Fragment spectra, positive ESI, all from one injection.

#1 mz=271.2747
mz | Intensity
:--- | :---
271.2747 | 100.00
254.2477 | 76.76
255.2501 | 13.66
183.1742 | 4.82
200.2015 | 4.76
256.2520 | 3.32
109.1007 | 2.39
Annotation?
Level 2: putrescine-C12:0 | C16H34N2O | [M+H]+ | CCCCCCCCCCCC(=O)NCCCCN Chain, branch and double-bond positions are not determined. RT 307 s.
Fragment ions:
  109.1007 = C8H13+
  183.1742 = C12H23O+
  200.2015 = C12H26NO+
  254.2477 = C16H32NO+
  271.2747 = C16H35N2O+ (precursor)

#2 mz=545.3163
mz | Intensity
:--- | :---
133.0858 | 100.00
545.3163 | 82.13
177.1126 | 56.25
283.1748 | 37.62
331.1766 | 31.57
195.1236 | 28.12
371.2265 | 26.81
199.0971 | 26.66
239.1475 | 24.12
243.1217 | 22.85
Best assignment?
Unassigned. RT 236 s.

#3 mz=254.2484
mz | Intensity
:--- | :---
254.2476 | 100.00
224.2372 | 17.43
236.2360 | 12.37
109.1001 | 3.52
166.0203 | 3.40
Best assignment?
Ion formula C16H32NO+; adduct and structure open. RT 324 s.
Fragment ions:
  109.1001 = C8H13+
  224.2372 = C15H30N+
  236.2360 = C16H30N+
  254.2476 = C16H32NO+ (precursor)
Ranked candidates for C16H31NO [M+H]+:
  CCCCCCCCCC1OCN2CCCCC12 0.10
  something else 0.90

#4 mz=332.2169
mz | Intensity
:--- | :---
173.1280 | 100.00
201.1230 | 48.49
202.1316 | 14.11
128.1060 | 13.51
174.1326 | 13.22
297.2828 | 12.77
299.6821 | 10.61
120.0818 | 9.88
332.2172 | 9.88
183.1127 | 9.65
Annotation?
Likely formula C15H29N3O5 ([M+H]+, ion C15H30N3O5+). RT 180 s.
Fragment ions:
  128.1060 = C7H14NO+
  173.1280 = C8H17N2O2+
  183.1127 = C9H15N2O2+
  201.1230 = C9H17N2O3+
  332.2172 = C15H30N3O5+ (precursor)
Ranked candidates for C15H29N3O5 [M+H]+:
  Ser-Leu-Leu, CC(C)CC(NC(=O)C(CC(C)C)NC(=O)C(N)CO)C(=O)O 0.23
  Ser-Leu-Ile, CCC(C)C(NC(=O)C(CC(C)C)NC(=O)C(N)CO)C(=O)O 0.09
  Ser-Ile-Leu, CCC(C)C(NC(=O)C(N)CO)C(=O)NC(CC(C)C)C(=O)O 0.07
  Ser-Ile-Ile, CCC(C)C(NC(=O)C(NC(=O)C(N)CO)C(C)CC)C(=O)O 0.05
  something else 0.56

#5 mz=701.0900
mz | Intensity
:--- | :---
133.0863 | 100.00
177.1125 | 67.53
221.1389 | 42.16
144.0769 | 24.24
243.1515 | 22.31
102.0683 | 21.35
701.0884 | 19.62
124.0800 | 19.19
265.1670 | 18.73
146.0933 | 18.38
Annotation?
Ion C21H24F2N6O17P+; neutral C21H23F2N6O17P, RDBE 13; structure open. RT 270 s.
Fragment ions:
  133.0863 = C6H13O3+
  144.0769 = C5H10N3O2+
  701.0884 = C21H24F2N6O17P+ (precursor)

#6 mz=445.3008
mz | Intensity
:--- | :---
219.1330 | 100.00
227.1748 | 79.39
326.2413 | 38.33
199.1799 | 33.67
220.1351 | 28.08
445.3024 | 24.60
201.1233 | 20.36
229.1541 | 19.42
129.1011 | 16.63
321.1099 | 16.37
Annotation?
Likely formula C21H40N4O6 ([M+H]+, ion C21H41N4O6+). RT 198 s.
Fragment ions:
  199.1799 = C11H23N2O+
  201.1233 = C9H17N2O3+
  219.1330 = C9H19N2O4+
  227.1748 = C12H23N2O2+
  229.1541 = C11H21N2O3+
  445.3024 = C21H41N4O6+ (precursor)
Ranked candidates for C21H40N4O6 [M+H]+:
  CCC(C)C(NC(=O)C(N)CC(C)C)C(=O)NC(C(=O)NC(C(=O)O)C(C)O)C(C)C (in silico) 0.09
  CCC(C)C(N)C(=O)NC(CC(C)C)C(=O)NC(C(=O)NC(C(=O)O)C(C)O)C(C)C (in silico) 0.03
  CCC(C)C(N)C(=O)NC(C(=O)NC(C(=O)NC(C(=O)O)C(C)O)C(C)C)C(C)CC (in silico) 0.03
  something else 0.85

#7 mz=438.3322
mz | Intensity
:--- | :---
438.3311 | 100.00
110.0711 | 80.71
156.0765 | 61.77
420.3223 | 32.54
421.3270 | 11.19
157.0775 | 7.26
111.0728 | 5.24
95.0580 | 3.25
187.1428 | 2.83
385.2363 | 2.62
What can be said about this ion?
Likely formula C24H43N3O4 ([M+H]+, ion C24H44N3O4+). RT 322 s.
Fragment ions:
  110.0711 = C5H8N3+
  156.0765 = C6H10N3O2+
  420.3223 = C24H42N3O3+
  438.3311 = C24H44N3O4+ (precursor)

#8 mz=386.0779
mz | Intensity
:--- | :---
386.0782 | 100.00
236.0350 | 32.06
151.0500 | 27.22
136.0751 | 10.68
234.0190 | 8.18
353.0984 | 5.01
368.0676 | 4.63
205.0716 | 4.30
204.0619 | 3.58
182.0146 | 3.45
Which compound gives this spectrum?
Likely formula C16H14F3N3O3S ([M+H]+, ion C16H15F3N3O3S+). Likely class: Benzimidazoles. RT 220 s.
Fragment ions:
  136.0751 = C8H10NO+
  151.0500 = C7H7N2O2+
  205.0716 = C9H10F3NO+•
  353.0984 = C16H14F3N3O3+•
  368.0676 = C16H13F3N3O2S+
  386.0782 = C16H15F3N3O3S+ (precursor)
Ranked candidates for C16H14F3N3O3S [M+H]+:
  Cc1c(OCC(F)(F)F)ccnc1CS(=O)c1nc2ccc(O)cc2[nH]1 0.15
  Cc1c(OCC(F)(F)F)ccnc1CSc1nc2c(O)cc(O)cc2[nH]1 (in silico) 0.08
  something else 0.77

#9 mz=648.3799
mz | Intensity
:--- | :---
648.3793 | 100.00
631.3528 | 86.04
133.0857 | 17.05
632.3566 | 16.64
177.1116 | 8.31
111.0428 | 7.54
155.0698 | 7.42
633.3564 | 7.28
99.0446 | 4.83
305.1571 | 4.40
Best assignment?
Likely formula C28H54O15 ([M+NH4]+, ion C28H58NO15+). RT 218 s.
Fragment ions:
  99.0446 = C5H7O2+
  133.0857 = C6H13O3+
  155.0698 = C8H11O3+
  177.1116 = C8H17O4+
  631.3528 = C28H55O15+
  648.3793 = C28H58NO15+ (precursor)
Ranked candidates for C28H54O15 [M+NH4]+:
  OCCOCCOCCOCCOCCOCCOC1COC2C(OCCOCCOCCOCCOCCO)COC12 (in silico) 0.08
  O=C(O)CCCCC(=O)OCCOCCOCCOCCOCCOCCOCCOCCOCCOCCOCCO 0.05
  something else 0.87

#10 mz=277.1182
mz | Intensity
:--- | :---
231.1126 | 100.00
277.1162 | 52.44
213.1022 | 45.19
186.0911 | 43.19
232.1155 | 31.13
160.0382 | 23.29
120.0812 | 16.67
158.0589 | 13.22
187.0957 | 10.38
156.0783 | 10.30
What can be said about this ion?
Likely formula C14H16N2O4 ([M+H]+, ion C14H17N2O4+). RT 198 s.
Fragment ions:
  120.0812 = C8H10N+
  158.0589 = C10H8NO+
  160.0382 = C9H6NO2+
  186.0911 = C12H12NO+
  213.1022 = C13H13N2O+
  231.1126 = C13H15N2O2+
  277.1162 = C14H17N2O4+ (precursor)

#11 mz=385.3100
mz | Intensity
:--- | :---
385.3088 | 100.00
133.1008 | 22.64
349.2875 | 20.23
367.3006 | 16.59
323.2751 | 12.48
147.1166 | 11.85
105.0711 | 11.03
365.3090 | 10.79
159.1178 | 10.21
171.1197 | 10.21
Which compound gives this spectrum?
Ion formula C26H41O2+; adduct and structure open. Likely class: Steroids and steroid derivatives. RT 303 s.
Fragment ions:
  133.1008 = C10H13+
  147.1166 = C11H15+
  323.2751 = C24H35+
  349.2875 = C26H37+
  367.3006 = C26H39O+
  385.3088 = C26H41O2+ (precursor)

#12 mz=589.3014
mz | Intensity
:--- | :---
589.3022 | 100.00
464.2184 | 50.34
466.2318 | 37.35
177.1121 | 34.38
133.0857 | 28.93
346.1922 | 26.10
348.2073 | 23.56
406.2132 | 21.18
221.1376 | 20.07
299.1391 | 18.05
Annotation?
Likely formula C33H40N4O6 ([M+H]+, ion C33H41N4O6+). Likely class: Tetrapyrroles and derivatives. RT 280 s.
Fragment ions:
  299.1391 = C17H19N2O3+
  346.1922 = C22H24N3O+
  348.2073 = C22H26N3O+
  406.2132 = C24H28N3O3+
  464.2184 = C26H30N3O5+
  466.2318 = C26H32N3O5+
  589.3022 = C33H41N4O6+ (precursor)

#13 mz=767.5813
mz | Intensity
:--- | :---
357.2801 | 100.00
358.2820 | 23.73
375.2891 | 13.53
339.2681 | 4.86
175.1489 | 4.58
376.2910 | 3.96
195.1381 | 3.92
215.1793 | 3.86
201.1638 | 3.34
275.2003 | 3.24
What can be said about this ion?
Ion formula C48H79O7+; adduct and structure open. Likely class: Steroids and steroid derivatives. RT 320 s.
Fragment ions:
  175.1489 = C13H19+
  339.2681 = C24H35O+
  357.2801 = C24H37O2+
  375.2891 = C24H39O3+

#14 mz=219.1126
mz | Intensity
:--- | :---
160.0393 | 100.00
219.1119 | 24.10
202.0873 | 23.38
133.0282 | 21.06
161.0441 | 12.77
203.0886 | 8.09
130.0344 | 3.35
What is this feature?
Likely formula C12H14N2O2 ([M+H]+, ion C12H15N2O2+). RT 187 s.
Fragment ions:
  133.0282 = C8H5O2+
  160.0393 = C9H6NO2+
  202.0873 = C12H12NO2+
  219.1119 = C12H15N2O2+ (precursor)

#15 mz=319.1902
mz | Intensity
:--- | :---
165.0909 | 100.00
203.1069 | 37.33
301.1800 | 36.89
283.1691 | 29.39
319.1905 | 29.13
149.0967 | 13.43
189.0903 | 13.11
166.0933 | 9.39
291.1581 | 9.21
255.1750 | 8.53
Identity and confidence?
Likely formula C19H26O4 ([M+H]+, ion C19H27O4+). RT 313 s.
Fragment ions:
  149.0967 = C10H13O+
  165.0909 = C10H13O2+
  189.0903 = C12H13O2+
  203.1069 = C13H15O2+
  255.1750 = C18H23O+
  283.1691 = C19H23O2+
  291.1581 = C17H23O4+
  301.1800 = C19H25O3+
  319.1905 = C19H27O4+ (precursor)
Ranked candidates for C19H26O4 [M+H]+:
  Cc1c(C)c2c(c(C)c1O)C=CC(C)(CCCC(C)C(=O)O)O2 (in silico) 0.12
  something else 0.88

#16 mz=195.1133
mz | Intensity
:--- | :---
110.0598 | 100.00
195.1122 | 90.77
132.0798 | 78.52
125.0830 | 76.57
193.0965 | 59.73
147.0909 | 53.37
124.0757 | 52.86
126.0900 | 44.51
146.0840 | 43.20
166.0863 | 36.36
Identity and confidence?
Formula only (level 4): C10H14N2O2, [M+H]+. RT 203 s.
Fragment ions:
  110.0598 = C6H8NO+
  124.0757 = C7H10NO+
  132.0798 = C9H10N+
  146.0840 = C9H10N2+•
  147.0909 = C9H11N2+
  166.0863 = C9H12NO2+
  195.1122 = C10H15N2O2+ (precursor)

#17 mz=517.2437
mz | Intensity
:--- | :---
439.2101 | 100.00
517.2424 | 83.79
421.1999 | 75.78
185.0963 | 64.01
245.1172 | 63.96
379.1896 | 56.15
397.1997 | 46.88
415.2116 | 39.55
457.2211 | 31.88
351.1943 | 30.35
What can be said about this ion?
Likely formula C28H36O9 ([M+H]+, ion C28H37O9+). RT 297 s.
Fragment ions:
  185.0963 = C13H13O+
  245.1172 = C15H17O3+
  351.1943 = C23H27O3+
  379.1896 = C24H27O4+
  397.1997 = C24H29O5+
  415.2116 = C24H31O6+
  421.1999 = C26H29O5+
  439.2101 = C26H31O6+
  457.2211 = C26H33O7+
  517.2424 = C28H37O9+ (precursor)

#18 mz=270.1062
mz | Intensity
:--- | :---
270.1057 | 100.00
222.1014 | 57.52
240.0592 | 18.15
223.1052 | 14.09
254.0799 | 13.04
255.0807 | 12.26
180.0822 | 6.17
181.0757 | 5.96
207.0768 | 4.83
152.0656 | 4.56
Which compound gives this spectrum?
Ion formula probably C15H16N3S+. RT 215 s.
Fragment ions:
  181.0757 = C12H9N2+
  222.1014 = C14H12N3+
  240.0592 = C13H10N3S+
  255.0807 = C14H13N3S+•
  270.1057 = C15H16N3S+ (precursor)

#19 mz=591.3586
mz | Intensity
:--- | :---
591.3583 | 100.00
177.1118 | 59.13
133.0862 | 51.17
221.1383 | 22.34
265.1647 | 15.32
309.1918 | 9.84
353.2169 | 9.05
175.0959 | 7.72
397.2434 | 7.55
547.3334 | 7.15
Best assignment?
Ion formula C26H55O14+; adduct and structure open. RT 220 s.
Fragment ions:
  133.0862 = C6H13O3+
  175.0959 = C8H15O4+
  177.1118 = C8H17O4+
  221.1383 = C10H21O5+
  265.1647 = C12H25O6+
  309.1918 = C14H29O7+
  353.2169 = C16H33O8+
  397.2434 = C18H37O9+
  547.3334 = C24H51O13+
  591.3583 = C26H55O14+ (precursor)

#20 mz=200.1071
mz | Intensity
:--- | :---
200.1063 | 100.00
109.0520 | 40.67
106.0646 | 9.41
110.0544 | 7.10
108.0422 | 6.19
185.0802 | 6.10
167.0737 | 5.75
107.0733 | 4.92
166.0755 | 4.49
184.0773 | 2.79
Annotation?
Likely formula C13H13NO ([M+H]+, ion C13H14NO+). Likely class: Benzene and substituted derivatives. RT 314 s.
Fragment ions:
  106.0646 = C7H8N+
  107.0733 = C7H9N+•
  109.0520 = C6H7NO+•
  167.0737 = C12H9N+•
  200.1063 = C13H14NO+ (precursor)

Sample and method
Source: Homo sapiens
Instrument: maXis
Study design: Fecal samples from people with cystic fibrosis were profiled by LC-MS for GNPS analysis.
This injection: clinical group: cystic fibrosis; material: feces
Title: CF Fecal study
